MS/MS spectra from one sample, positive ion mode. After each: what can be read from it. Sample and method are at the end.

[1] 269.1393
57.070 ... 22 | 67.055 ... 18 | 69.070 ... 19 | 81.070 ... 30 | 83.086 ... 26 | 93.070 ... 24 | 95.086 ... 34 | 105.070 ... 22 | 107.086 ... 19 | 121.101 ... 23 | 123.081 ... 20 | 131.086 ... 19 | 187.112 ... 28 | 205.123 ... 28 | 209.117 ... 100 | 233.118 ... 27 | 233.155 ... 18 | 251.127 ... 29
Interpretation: Main product ions: 209.117 C12H17O3+, 95.086 C7H11+, 81.070 C6H9+. Ion formula probably C14H21O5+. Confidence 0.53. RT 538 s.

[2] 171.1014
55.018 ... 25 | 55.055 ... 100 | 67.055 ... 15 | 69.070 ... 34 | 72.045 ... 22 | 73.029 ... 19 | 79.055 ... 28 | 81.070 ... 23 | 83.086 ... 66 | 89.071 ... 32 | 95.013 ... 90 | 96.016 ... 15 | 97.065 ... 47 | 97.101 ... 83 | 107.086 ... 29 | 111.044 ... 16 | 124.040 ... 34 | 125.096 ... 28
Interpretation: Peaks explained: 97.101 C7H13+, 83.086 C6H11+, 55.055 C4H7+. Ion formula C9H15O3+; adduct and structure open. Confidence 1.00. RT 523 s.

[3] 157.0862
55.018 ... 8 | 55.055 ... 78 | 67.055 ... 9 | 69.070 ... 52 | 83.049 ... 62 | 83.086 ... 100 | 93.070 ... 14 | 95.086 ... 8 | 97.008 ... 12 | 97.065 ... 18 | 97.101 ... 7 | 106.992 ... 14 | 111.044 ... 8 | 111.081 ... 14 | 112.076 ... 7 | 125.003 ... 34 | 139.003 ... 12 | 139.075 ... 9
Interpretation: Assigned ions: 97.065 C6H9O+, 93.070 C7H9+, 83.086 C6H11+, 83.049 C5H7O+, 69.070 C5H9+, 55.055 C4H7+. Ion formula C8H13O3+; adduct and structure open. Confidence 1.00. RT 535 s.

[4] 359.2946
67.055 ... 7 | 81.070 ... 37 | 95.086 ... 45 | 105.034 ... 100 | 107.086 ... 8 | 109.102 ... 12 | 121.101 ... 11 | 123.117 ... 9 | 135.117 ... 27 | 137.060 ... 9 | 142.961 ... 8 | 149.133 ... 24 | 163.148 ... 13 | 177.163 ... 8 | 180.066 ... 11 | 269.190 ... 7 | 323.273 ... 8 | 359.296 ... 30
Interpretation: Fragments: 105.034 C7H5O+, 95.086 C7H11+, 81.070 C6H9+. Ion formula C24H39O2+; adduct and structure open. Class: Steroids and steroid derivatives. Confidence 1.00. RT 529 s.

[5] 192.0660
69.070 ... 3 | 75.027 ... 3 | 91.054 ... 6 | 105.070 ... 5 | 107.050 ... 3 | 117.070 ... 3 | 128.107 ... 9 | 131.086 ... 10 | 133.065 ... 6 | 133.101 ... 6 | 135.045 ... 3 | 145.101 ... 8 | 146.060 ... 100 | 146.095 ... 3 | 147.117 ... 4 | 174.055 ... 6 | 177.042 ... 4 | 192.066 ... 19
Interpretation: Peaks explained: 146.060 C9H8NO+, 133.065 C9H9O+. Likely formula C10H9NO3 ([M+H]+, ion C10H10NO3+). Confidence 0.95. RT 540 s.
Ranked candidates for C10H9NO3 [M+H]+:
  11% 5-hydroxyindole-3-acetic acid, O=C(O)Cc1c[nH]c2ccc(O)cc12
  4% (2-oxo-2,3-dihydro-1H-indol-3-yl)acetic acid, O=C(O)CC1C(O)=Nc2ccccc21
  85% something else

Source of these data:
Organism: Homo sapiens
Instrument: Q Exactive
Study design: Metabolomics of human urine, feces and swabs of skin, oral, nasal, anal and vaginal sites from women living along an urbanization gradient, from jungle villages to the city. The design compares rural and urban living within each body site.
This injection: clinical group: healthy; material: urine; method: C18 positive ESI, Q Exactive; extract: methanol
Title: Amerindians UrbanizationGradient
Tags: feces, urine, skin, urban
